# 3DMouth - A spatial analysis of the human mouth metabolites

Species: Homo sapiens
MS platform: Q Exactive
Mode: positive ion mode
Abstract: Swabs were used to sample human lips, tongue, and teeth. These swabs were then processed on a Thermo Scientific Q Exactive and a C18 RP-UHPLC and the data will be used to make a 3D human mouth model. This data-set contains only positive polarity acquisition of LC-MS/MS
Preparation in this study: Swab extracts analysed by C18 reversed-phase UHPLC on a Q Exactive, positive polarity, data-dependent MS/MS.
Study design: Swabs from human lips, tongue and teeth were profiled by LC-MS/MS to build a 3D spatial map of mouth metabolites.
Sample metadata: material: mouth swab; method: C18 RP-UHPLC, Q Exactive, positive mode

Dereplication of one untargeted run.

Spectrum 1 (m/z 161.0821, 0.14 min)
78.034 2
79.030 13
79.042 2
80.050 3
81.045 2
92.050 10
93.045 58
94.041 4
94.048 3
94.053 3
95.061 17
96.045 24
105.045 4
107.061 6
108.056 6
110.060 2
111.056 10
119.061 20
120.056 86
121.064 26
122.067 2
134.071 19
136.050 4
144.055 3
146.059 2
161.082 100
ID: The ion is C8H9N4+. Confidence 1.00.
Peak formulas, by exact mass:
  m/z 161.082 C8H9N4+ precursor
  m/z 134.071 C7H8N3+ (loss of HCN)
  m/z 120.056 C6H6N3+ (loss of C2H3N)
  m/z 119.061 C7H7N2+ (loss of CH2N2)
  m/z 108.056 C5H6N3+ (loss of C3H3N)
  m/z 107.061 C6H7N2+ (loss of C2H2N2)
  m/z 105.045 C6H5N2+ (loss of C2H4N2)
  m/z 95.061 C5H7N2+ (loss of C3H2N2)
  m/z 94.041 C4H4N3+ (loss of C4H5N)
  m/z 93.045 C5H5N2+ (loss of C3H4N2)
  m/z 92.050 C6H6N+ (loss of C2H3N3)
  m/z 79.030 C4H3N2+ (loss of C4H6N2)

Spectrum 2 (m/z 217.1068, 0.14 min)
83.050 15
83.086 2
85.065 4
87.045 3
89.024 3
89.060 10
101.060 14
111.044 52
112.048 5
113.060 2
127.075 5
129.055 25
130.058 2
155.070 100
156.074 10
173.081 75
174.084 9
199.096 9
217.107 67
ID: The ion is C10H17O5+. Confidence 0.99.
Peak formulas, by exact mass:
  m/z 217.107 C10H17O5+ precursor
  m/z 199.096 C10H15O4+ (loss of H2O)
  m/z 129.055 C6H9O3+ (loss of C4H8O2)
  m/z 127.075 C7H11O2+ (loss of C3H6O3)
  m/z 111.044 C6H7O2+
  m/z 101.060 C5H9O2+
  m/z 89.060 C4H9O2+
  m/z 83.050 C5H7O+

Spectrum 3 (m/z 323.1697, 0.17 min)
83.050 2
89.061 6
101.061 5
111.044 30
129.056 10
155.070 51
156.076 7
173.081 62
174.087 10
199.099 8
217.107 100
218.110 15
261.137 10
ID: The ion is C14H27O8+. Class: Fatty Acyls. Confidence 0.98.
Peak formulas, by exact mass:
  m/z 217.107 C10H17O5+
  m/z 129.056 C6H9O3+
  m/z 111.044 C6H7O2+
  m/z 101.061 C5H9O2+
  m/z 89.061 C4H9O2+

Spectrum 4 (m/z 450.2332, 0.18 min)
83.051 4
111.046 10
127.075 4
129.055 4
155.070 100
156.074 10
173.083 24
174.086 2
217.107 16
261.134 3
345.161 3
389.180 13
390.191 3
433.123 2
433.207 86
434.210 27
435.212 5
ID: The ion is C20H36NO10+. Class: Carboxylic acids and derivatives. Confidence 0.99.
Peak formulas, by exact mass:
  m/z 433.207 C20H33O10+ (loss of NH3)
  m/z 389.180 C18H29O9+ (loss of C2H7NO)
  m/z 217.107 C10H17O5+
  m/z 111.046 C6H7O2+

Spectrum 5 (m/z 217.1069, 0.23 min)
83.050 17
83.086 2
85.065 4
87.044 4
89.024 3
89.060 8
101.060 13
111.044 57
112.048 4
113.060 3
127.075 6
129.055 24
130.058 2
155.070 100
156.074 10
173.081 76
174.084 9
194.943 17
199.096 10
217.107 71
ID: The ion is C10H17O5+. May be an in-source fragment. Confidence 0.99.
Peak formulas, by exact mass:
  m/z 217.107 C10H17O5+ precursor
  m/z 199.096 C10H15O4+ (loss of H2O)
  m/z 129.055 C6H9O3+ (loss of C4H8O2)
  m/z 127.075 C7H11O2+ (loss of C3H6O3)
  m/z 111.044 C6H7O2+
  m/z 101.060 C5H9O2+
  m/z 89.060 C4H9O2+
  m/z 87.044 C4H7O2+
  m/z 83.050 C5H7O+

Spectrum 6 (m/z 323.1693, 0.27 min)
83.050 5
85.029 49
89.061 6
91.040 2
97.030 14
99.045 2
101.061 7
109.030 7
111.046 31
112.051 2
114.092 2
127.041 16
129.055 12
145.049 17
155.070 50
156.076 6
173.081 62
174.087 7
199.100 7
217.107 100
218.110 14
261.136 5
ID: The ion is C14H27O8+. Class: Fatty Acyls. Confidence 0.99.
Peak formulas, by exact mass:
  m/z 261.136 C12H21O6+ (loss of C2H6O2)
  m/z 217.107 C10H17O5+
  m/z 145.049 C6H9O4+
  m/z 129.055 C6H9O3+
  m/z 127.041 C6H7O3+
  m/z 111.046 C6H7O2+
  m/z 109.030 C6H5O2+
  m/z 101.061 C5H9O2+
  m/z 97.030 C5H5O2+
  m/z 89.061 C4H9O2+
  m/z 85.029 C4H5O2+
  m/z 83.050 C5H7O+

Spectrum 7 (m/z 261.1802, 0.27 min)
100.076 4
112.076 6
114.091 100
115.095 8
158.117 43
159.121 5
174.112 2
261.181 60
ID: Likely formula C12H24N2O4 ([M+H]+, ion C12H25N2O4+). Confidence 0.97.
Structure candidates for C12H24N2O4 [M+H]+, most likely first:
  [O-][N+]1(CCOCCN2CCOCC2)CCOCC1 (in silico): 12%
  something else: 88%
Peak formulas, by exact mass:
  m/z 261.181 C12H25N2O4+ precursor
  m/z 158.117 C8H16NO2+
  m/z 114.091 C6H12NO+
  m/z 112.076 C6H10NO+
  m/z 100.076 C5H10NO+

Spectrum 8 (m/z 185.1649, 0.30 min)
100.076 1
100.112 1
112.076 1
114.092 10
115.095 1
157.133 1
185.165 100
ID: Best ion formula, uncertain: C10H21N2O+. Confidence 0.81.
Peak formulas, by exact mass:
  m/z 185.165 C10H21N2O+ precursor
  m/z 157.133 C8H17N2O+ (loss of C2H4)
  m/z 114.092 C6H12NO+ (loss of C4H9N)
  m/z 112.076 C6H10NO+ (loss of C4H11N)
  m/z 100.112 C6H14N+ (loss of C4H7NO)
  m/z 100.076 C5H10NO+ (loss of C5H11N)

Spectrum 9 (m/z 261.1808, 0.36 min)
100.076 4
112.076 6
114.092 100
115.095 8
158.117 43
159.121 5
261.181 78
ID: Likely formula C12H24N2O4 ([M+H]+, ion C12H25N2O4+). Confidence 0.97.
Structure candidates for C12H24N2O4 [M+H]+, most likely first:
  [O-][N+]1(CCOCCN2CCOCC2)CCOCC1 (in silico): 12%
  something else: 88%
Peak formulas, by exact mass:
  m/z 261.181 C12H25N2O4+ precursor
  m/z 158.117 C8H16NO2+
  m/z 114.092 C6H12NO+
  m/z 112.076 C6H10NO+
  m/z 100.076 C5H10NO+

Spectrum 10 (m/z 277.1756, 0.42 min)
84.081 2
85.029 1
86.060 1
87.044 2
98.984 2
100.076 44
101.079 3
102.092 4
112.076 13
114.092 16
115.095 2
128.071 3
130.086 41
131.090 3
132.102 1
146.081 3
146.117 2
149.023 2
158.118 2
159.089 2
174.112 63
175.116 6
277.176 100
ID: Likely formula C12H24N2O5 ([M+H]+, ion C12H25N2O5+). Class: Oxazinanes. Confidence 0.92.
Structure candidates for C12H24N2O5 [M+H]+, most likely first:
  [O-][N+]1(CCOCC[N+]2([O-])CCOCC2)CCOCC1 (in silico): 15%
  4-[2-(2-morpholin-4-yloxyethoxy)ethoxy]morpholine, C(CON1CCOCC1)OCCON1CCOCC1: 4%
  something else: 81%
Peak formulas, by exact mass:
  m/z 277.176 C12H25N2O5+ precursor
  m/z 174.112 C8H16NO3+
  m/z 146.081 C6H12NO3+
  m/z 130.086 C6H12NO2+
  m/z 128.071 C6H10NO2+
  m/z 114.092 C6H12NO+
  m/z 112.076 C6H10NO+
  m/z 102.092 C5H12NO+
  m/z 100.076 C5H10NO+

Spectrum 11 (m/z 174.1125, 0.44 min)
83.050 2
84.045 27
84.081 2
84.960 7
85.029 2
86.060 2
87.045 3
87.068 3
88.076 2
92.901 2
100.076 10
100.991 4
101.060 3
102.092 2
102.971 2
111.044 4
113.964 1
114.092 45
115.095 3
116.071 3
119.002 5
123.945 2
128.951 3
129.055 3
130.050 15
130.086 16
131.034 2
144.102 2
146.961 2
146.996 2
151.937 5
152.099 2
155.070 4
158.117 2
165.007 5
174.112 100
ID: The ion is C8H16NO3+. Confidence 0.98.
Peak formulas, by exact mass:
  m/z 174.112 C8H16NO3+ precursor
  m/z 130.086 C6H12NO2+ (loss of C2H4O)
  m/z 130.050 C5H8NO3+ (loss of C3H8)
  m/z 129.055 C6H9O3+ (loss of C2H7N)
  m/z 116.071 C5H10NO2+ (loss of C3H6O)
  m/z 114.092 C6H12NO+ (loss of C2H4O2)
  m/z 111.044 C6H7O2+ (loss of C2H9NO)
  m/z 102.092 C5H12NO+ (loss of C3H4O2)
  m/z 101.060 C5H9O2+ (loss of C3H7NO)
  m/z 100.076 C5H10NO+ (loss of C3H6O2)
  m/z 88.076 C4H10NO+ (loss of C4H6O2)
  m/z 87.045 C4H7O2+ (loss of C4H9NO)
  m/z 84.081 C5H10N+ (loss of C3H6O3)
  m/z 84.045 C4H6NO+ (loss of C4H10O2)
  m/z 83.050 C5H7O+ (loss of C3H9NO2)

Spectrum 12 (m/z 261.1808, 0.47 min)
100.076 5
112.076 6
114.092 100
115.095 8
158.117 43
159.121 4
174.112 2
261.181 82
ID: Likely formula C12H24N2O4 ([M+H]+, ion C12H25N2O4+). Confidence 0.97.
Structure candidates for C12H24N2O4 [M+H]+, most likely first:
  [O-][N+]1(CCOCCN2CCOCC2)CCOCC1 (in silico): 12%
  something else: 88%
Peak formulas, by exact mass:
  m/z 261.181 C12H25N2O4+ precursor
  m/z 158.117 C8H16NO2+
  m/z 114.092 C6H12NO+
  m/z 112.076 C6H10NO+
  m/z 100.076 C5H10NO+

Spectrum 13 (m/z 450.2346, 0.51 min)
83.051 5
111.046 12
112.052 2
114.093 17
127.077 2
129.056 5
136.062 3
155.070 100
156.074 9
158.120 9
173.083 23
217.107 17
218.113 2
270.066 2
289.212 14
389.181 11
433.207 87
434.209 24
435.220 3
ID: The ion is C20H36NO10+. Confidence 0.99.
Peak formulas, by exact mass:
  m/z 433.207 C20H33O10+ (loss of NH3)
  m/z 389.181 C18H29O9+ (loss of C2H7NO)
  m/z 217.107 C10H17O5+
  m/z 129.056 C6H9O3+
  m/z 111.046 C6H7O2+
  m/z 83.051 C5H7O+

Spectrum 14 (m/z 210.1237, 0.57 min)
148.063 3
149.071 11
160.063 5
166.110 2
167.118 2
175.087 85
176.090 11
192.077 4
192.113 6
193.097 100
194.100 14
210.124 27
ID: Likely formula C10H15N3O2 ([M+H]+, ion C10H16N3O2+). Class: Benzene and substituted derivatives. Confidence 0.99.
Peak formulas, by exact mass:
  m/z 210.124 C10H16N3O2+ precursor
  m/z 193.097 C10H13N2O2+ (loss of NH3)
  m/z 192.113 C10H14N3O+ (loss of H2O)
  m/z 175.087 C10H11N2O+ (loss of H2O + NH3)
  m/z 149.071 C8H9N2O+ (loss of C2H7NO)

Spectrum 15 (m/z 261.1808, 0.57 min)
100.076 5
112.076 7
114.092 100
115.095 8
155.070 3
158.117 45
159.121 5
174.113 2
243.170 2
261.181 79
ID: Likely formula C12H24N2O4 ([M+H]+, ion C12H25N2O4+). Confidence 0.97.
Structure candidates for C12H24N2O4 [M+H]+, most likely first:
  [O-][N+]1(CCOCCN2CCOCC2)CCOCC1 (in silico): 12%
  something else: 88%
Peak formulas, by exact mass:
  m/z 261.181 C12H25N2O4+ precursor
  m/z 158.117 C8H16NO2+
  m/z 114.092 C6H12NO+
  m/z 112.076 C6H10NO+
  m/z 100.076 C5H10NO+

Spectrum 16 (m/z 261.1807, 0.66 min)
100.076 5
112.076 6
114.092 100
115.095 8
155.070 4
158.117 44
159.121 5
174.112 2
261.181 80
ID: Likely formula C12H24N2O4 ([M+H]+, ion C12H25N2O4+). Confidence 0.97.
Structure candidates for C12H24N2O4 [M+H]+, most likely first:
  [O-][N+]1(CCOCCN2CCOCC2)CCOCC1 (in silico): 12%
  something else: 88%
Peak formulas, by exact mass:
  m/z 261.181 C12H25N2O4+ precursor
  m/z 158.117 C8H16NO2+
  m/z 114.092 C6H12NO+
  m/z 112.076 C6H10NO+
  m/z 100.076 C5H10NO+

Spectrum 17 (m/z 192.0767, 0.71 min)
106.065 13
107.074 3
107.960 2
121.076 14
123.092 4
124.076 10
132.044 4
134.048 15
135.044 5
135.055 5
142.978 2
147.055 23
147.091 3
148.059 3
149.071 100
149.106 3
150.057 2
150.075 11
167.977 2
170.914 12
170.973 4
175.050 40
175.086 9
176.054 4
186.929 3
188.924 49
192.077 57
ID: Likely formula C9H9N3O2 ([M+H]+, ion C9H10N3O2+). Confidence 0.91.
Peak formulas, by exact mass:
  m/z 192.077 C9H10N3O2+ precursor
  m/z 175.050 C9H7N2O2+ (loss of NH3)
  m/z 149.071 C8H9N2O+ (loss of HNCO)
  m/z 147.055 C8H7N2O+ (loss of CH3NO)
  m/z 135.055 C7H7N2O+ (loss of C2H3NO)
  m/z 135.044 C8H7O2+ (loss of CH3N3)
  m/z 132.044 C8H6NO+ (loss of CH4N2O)
  m/z 124.076 C7H10NO+ (loss of C2N2O)
  m/z 121.076 C7H9N2+ (loss of C2HNO2)
  m/z 106.065 C7H8N+ (loss of C2H2N2O2)

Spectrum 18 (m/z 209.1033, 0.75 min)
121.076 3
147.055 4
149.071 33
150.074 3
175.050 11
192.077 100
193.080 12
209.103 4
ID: The ion is C9H13N4O2+. Confidence 1.00.
Peak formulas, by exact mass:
  m/z 209.103 C9H13N4O2+ precursor
  m/z 192.077 C9H10N3O2+ (loss of NH3)
  m/z 149.071 C8H9N2O+ (loss of CH4N2O)
